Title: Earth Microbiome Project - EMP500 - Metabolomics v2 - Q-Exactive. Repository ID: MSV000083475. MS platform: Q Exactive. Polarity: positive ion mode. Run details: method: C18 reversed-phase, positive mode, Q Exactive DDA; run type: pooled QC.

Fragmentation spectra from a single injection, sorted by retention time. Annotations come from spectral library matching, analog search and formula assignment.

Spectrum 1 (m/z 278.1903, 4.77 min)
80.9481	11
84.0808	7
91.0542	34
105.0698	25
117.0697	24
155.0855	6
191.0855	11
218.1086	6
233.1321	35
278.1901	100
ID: Amitriptyline, C20H23N, [M+H]+, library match (level 2). SMILES CN(C)CCC=C1c2ccccc2CCc2ccccc21 No standard was run, so an isomer is possible.
Peaks: 84.0808 C5H10N+; 91.0542 C7H7+ benzyl/tropylium; 105.0698 C8H9+; 117.0697 C9H9+; 155.0855 C12H11+; 191.0855 C15H11+; 218.1086 C17H14+•; 233.1321 C18H17+; 278.1901 C20H24N+ precursor

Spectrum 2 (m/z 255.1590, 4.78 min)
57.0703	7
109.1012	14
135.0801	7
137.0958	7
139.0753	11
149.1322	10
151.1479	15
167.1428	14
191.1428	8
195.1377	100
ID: The ion is C14H23O4+.
Peaks: 57.0703 C4H9+; 109.1012 C8H13+; 135.0801 C9H11O+; 137.0958 C9H13O+; 139.0753 C8H11O2+; 149.1322 C11H17+; 151.1479 C11H19+; 167.1428 C11H19O+; 191.1428 C13H19O+; 195.1377 C12H19O2+

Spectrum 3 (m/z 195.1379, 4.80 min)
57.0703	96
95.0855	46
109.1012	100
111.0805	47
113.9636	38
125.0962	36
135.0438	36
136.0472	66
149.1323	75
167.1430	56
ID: The ion is C12H19O2+.
Peaks: 57.0703 C4H9+; 95.0855 C7H11+; 109.1012 C8H13+; 111.0805 C7H11O+; 125.0962 C8H13O+; 149.1323 C11H17+; 167.1430 C11H19O+

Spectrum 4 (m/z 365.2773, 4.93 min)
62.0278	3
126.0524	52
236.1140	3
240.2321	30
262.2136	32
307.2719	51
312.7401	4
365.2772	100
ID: [M+Na]+ of C19H38N2O3: Lauramidopropyl betaine, CCCCCCCCCCCC(=O)NCCC[N+](C)(C)CC(=O)[O-], or an isomer much like it. Class: Carboxylic acids and derivatives.
Candidates for C19H38N2O3 [M+Na]+, with the chance of each: Lauramidopropyl betaine, CCCCCCCCCCCC(=O)NCCC[N+](C)(C)CC(=O)[O-] 94%; none of these 6%
Peaks: 126.0524 C4H9NNaO2+; 240.2321 C15H30NO+; 262.2136 C15H29NNaO+; 307.2719 C17H36N2NaO+; 365.2772 C19H38N2NaO3+ precursor

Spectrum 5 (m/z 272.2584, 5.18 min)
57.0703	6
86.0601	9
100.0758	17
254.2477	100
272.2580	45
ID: Likely formula C16H33NO2 ([M+H]+, ion C16H34NO2+).
Candidates for C16H33NO2 [M+H]+, with the chance of each: CCCCCCCCCCCCN1CCOC(O)C1 (in silico) 11%; none of these 89%
Peaks: 57.0703 C4H9+; 86.0601 C4H8NO+; 100.0758 C5H10NO+; 254.2477 C16H32NO+; 272.2580 C16H34NO2+ precursor

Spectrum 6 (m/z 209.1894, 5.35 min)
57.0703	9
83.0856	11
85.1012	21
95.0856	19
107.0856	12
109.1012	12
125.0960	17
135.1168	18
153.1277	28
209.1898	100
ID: The ion is C14H25O+.
Candidates for C14H26O2 [M+H-H2O]+, with the chance of each: 2,4,7,9-Tetramethyl-5-decyne-4,7-diol, CC(C)CC(C)(O)C#CC(C)(O)CC(C)C 30%; none of these 70%
Peaks: 57.0703 C4H9+; 83.0856 C6H11+; 85.1012 C6H13+; 95.0856 C7H11+; 107.0856 C8H11+; 109.1012 C8H13+; 125.0960 C8H13O+; 135.1168 C10H15+; 153.1277 C10H17O+; 209.1898 C14H25O+ precursor

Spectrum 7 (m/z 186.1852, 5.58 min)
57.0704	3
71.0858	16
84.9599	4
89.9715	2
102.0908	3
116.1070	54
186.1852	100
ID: Likely formula C11H23NO ([M+H]+, ion C11H24NO+).
Candidates for C11H23NO [M+H]+, with the chance of each: CCC(C)CNC(=O)C(C)C(C)C (in silico) 12%; N-[(2S)-2-methylbutyl]hexanamide, CCCCCC(=O)NCC(C)CC 8%; 3-methyl-N-(2-methylbutyl)pentanamide, CCC(C)CNC(=O)CC(C)CC 8%; N-pentylhexanamide, CCCCCNC(=O)CCCCC 7%; none of these 65%
Peaks: 57.0704 C4H9+; 71.0858 C5H11+; 102.0908 C5H12NO+; 116.1070 C6H14NO+; 186.1852 C11H24NO+ precursor

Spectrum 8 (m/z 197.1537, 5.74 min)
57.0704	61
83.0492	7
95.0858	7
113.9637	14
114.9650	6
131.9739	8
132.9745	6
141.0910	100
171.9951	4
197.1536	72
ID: Likely formula C12H20O2 ([M+H]+, ion C12H21O2+).
Candidates for C12H20O2 [M+H]+, with the chance of each: 2-tert-butyl-5,5-dimethylcyclohexane-1,3-dione, CC1(C)CC(=O)C(C(C)(C)C)C(=O)C1 44%; 5,5-dimethyl-3-(2-methylpropoxy)cyclohex-2-en-1-one, CC(C)COC1=CC(=O)CC(C)(C)C1 6%; none of these 50%
Peaks: 57.0704 C4H9+; 83.0492 C5H7O+; 95.0858 C7H11+; 141.0910 C8H13O2+; 197.1536 C12H21O2+ precursor

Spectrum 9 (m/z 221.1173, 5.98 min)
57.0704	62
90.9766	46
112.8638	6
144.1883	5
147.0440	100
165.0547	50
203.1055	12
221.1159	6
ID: Likely formula C13H16O3 ([M+H]+, ion C13H17O3+).
Candidates for C13H16O3 [M+H]+, with the chance of each: 3-(3-tert-butyl-4-hydroxyphenyl)prop-2-enoic acid, CC(C)(C)c1cc(C=CC(=O)O)ccc1O 47%; 3-(4-butoxyphenyl)prop-2-enoic acid, CCCCOc1ccc(C=CC(=O)O)cc1 6%; 3-(5-tert-butyl-2-hydroxyphenyl)prop-2-enoic acid, CC(C)(C)c1ccc(O)c(C=CC(=O)O)c1 5%; 3-[4-(2-methylpropoxy)phenyl]prop-2-enoic acid, CC(C)COc1ccc(C=CC(=O)O)cc1 4%; none of these 38%
Peaks: 57.0704 C4H9+; 147.0440 C9H7O2+; 165.0547 C9H9O3+; 221.1159 C13H17O3+ precursor

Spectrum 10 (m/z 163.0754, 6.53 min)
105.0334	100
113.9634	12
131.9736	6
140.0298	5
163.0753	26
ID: The ion is C10H11O2+.
Peaks: 105.0334 C7H5O+; 163.0753 C10H11O2+ precursor

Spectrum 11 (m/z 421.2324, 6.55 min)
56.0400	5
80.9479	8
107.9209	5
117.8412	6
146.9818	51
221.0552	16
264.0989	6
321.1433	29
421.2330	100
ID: Likely formula C18H39O7P ([M+Na]+, ion C18H39NaO7P+).
Candidates for C18H39O7P [M+Na]+, with the chance of each: Tri(butoxyethyl)phosphate, CCCCOCCOP(=O)(OCCOCCCC)OCCOCCCC 17%; none of these 83%
Peaks: 146.9818 C2H5NaO4P+; 221.0552 C6H15NaO5P+; 321.1433 C12H27NaO6P+; 421.2330 C18H39NaO7P+ precursor

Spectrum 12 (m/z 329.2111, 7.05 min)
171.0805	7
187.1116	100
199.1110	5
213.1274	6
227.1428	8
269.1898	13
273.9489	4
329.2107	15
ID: The ion is C21H29O3+.
Peaks: 171.0805 C12H11O+; 187.1116 C13H15O+; 199.1110 C14H15O+; 213.1274 C15H17O+; 227.1428 C16H19O+; 269.1898 C19H25O+; 329.2107 C21H29O3+ precursor

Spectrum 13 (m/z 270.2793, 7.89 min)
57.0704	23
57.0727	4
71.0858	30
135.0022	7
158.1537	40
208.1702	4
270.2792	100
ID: Likely formula C17H35NO ([M+H]+, ion C17H36NO+).
Candidates for C17H35NO [M+H]+, with the chance of each: N,N-bis(2-ethylhexyl)formamide, CCCCC(CC)CN(C=O)CC(CC)CCCC 24%; N-octylnonanamide, CCCCCCCCNC(=O)CCCCCCCC 6%; N,N-dioctylformamide, CCCCCCCCN(C=O)CCCCCCCC 4%; none of these 66%
Peaks: 57.0704 C4H9+; 71.0858 C5H11+; 158.1537 C9H20NO+; 270.2792 C17H36NO+ precursor

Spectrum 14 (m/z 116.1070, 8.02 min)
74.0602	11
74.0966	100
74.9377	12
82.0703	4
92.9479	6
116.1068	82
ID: The ion is C6H14NO+.
Peaks: 74.0602 C3H8NO+; 74.0966 C4H12N+; 116.1068 C6H14NO+ precursor

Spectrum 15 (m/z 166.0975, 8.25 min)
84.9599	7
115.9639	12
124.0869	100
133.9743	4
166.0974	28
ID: Likely formula C8H11N3O ([M+H]+, ion C8H12N3O+).
Peaks: 124.0869 C6H10N3+; 166.0974 C8H12N3O+ precursor

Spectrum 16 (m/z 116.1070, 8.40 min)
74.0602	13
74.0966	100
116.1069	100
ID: The ion is C6H14NO+.
Peaks: 74.0602 C3H8NO+; 74.0966 C4H12N+; 116.1069 C6H14NO+ precursor

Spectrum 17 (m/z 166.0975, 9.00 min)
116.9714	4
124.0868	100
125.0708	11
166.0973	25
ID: Likely formula C8H11N3O ([M+H]+, ion C8H12N3O+).
Candidates for C8H11N3O [M+H]+, with the chance of each: N-(4,6-dimethylpyrimidin-2-yl)acetamide, CC(=O)Nc1nc(C)cc(C)n1 5%; N-(2,5-dimethylpyrimidin-4-yl)acetamide, CC(=O)Nc1nc(C)ncc1C (in silico) 5%; none of these 90%
Peaks: 124.0868 C6H10N3+; 125.0708 C6H9N2O+; 166.0973 C8H12N3O+ precursor

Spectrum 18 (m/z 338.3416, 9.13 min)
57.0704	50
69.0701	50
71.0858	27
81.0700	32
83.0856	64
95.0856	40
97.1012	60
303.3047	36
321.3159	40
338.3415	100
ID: Lipid FA 22:1 amide (C22H43NO, [M+H]+), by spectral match. The chain is known only by its carbons and double bonds.
Peaks: 57.0704 C4H9+; 69.0701 C5H9+; 71.0858 C5H11+; 81.0700 C6H9+; 83.0856 C6H11+; 95.0856 C7H11+; 97.1012 C7H13+; 303.3047 C22H39+; 321.3159 C22H41O+; 338.3415 C22H44NO+ precursor

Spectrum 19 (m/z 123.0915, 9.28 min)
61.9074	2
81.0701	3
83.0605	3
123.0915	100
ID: Likely formula C7H10N2 ([M+H]+, ion C7H11N2+).
Candidates for C7H10N2 [M+H]+, with the chance of each: 4-methyl-1-prop-1-en-2-ylpyrazole, C=C(C)n1cc(C)cn1 7%; 5-methyl-1-[(Z)-prop-1-enyl]imidazole, CC=Cn1cncc1C 3%; none of these 90%
Peaks: 81.0701 C6H9+; 83.0605 C4H7N2+; 123.0915 C7H11N2+ precursor

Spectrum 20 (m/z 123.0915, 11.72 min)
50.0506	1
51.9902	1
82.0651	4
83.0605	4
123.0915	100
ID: The ion is C7H11N2+.
Peaks: 82.0651 C5H8N+; 83.0605 C4H7N2+; 123.0915 C7H11N2+ precursor

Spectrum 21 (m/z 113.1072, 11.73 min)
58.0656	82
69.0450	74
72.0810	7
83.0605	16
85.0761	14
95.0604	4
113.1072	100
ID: Likely formula C6H12N2 ([M+H]+, ion C6H13N2+).
Candidates for C6H13N2 [M]+, with the chance of each: cyanomethyl-ethyl-dimethylazanium, CC[N+](C)(C)CC#N 15%; none of these 85%
Peaks: 58.0656 C3H8N+; 69.0450 C3H5N2+; 72.0810 C4H10N+; 83.0605 C4H7N2+; 85.0761 C4H9N2+; 113.1072 C6H13N2+ precursor

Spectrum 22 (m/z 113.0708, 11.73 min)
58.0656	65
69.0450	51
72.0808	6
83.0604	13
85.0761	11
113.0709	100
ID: The ion is C5H9N2O+.
Peaks: 58.0656 C3H8N+; 69.0450 C3H5N2+; 83.0604 C4H7N2+; 85.0761 C4H9N2+; 113.0709 C5H9N2O+ precursor

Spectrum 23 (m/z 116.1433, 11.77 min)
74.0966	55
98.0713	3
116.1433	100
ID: Likely formula C7H17N ([M+H]+, ion C7H18N+).
Peaks: 74.0966 C4H12N+; 116.1433 C7H18N+ precursor

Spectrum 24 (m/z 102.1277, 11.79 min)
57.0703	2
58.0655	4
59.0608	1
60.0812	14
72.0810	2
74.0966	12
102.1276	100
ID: The ion is C6H16N+.
Peaks: 57.0703 C4H9+; 58.0655 C3H8N+; 60.0812 C3H10N+; 72.0810 C4H10N+; 74.0966 C4H12N+; 102.1276 C6H16N+ precursor

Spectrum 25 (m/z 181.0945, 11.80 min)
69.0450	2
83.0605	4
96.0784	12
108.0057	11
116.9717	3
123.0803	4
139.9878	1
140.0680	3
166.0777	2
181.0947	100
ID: Likely formula C7H14N2O2 ([M+Na]+, ion C7H14N2NaO2+).
Candidates for C7H14N2O2 [M+Na]+, with the chance of each: N-(diethylcarbamoyl)acetamide, CCN(CC)C(=O)NC(C)=O 27%; none of these 73%
Peaks: 69.0450 C3H5N2+; 83.0605 C4H7N2+; 96.0784 C4H11NNa+; 108.0057 C3H3NNaO2+; 140.0680 C5H11NNaO2+; 181.0947 C7H14N2NaO2+ precursor

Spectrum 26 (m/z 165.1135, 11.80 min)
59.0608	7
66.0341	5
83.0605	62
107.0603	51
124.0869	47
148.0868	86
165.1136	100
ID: The ion is C8H13N4+.
Peaks: 59.0608 C2H7N2+; 66.0341 C4H4N+; 83.0605 C4H7N2+; 107.0603 C6H7N2+; 124.0869 C6H10N3+; 148.0868 C8H10N3+; 165.1136 C8H13N4+ precursor

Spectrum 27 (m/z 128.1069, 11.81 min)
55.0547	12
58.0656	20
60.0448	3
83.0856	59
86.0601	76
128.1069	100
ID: Likely formula C7H13NO ([M+H]+, ion C7H14NO+).
Peaks: 55.0547 C4H7+; 58.0656 C3H8N+; 60.0448 C2H6NO+; 83.0856 C6H11+; 86.0601 C4H8NO+; 128.1069 C7H14NO+ precursor

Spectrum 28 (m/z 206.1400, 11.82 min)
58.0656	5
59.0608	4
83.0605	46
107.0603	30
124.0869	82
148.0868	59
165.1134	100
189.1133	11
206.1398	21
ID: The ion is C10H16N5+.
Peaks: 58.0656 C3H8N+; 59.0608 C2H7N2+; 83.0605 C4H7N2+; 107.0603 C6H7N2+; 124.0869 C6H10N3+; 148.0868 C8H10N3+; 165.1134 C8H13N4+; 189.1133 C10H13N4+; 206.1398 C10H16N5+ precursor

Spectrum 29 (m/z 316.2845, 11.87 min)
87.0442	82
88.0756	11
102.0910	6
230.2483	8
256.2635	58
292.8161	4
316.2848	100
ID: Likely formula C18H37NO3 ([M+H]+, ion C18H38NO3+).
Candidates for C18H37NO3 [M+H]+, with the chance of each: 2-[dodecyl(2-hydroxyethyl)amino]ethyl acetate, CCCCCCCCCCCCN(CCO)CCOC(C)=O 57%; none of these 43%
Peaks: 87.0442 C4H7O2+; 88.0756 C4H10NO+; 102.0910 C5H12NO+; 230.2483 C14H32NO+; 256.2635 C16H34NO+; 316.2848 C18H38NO3+ precursor
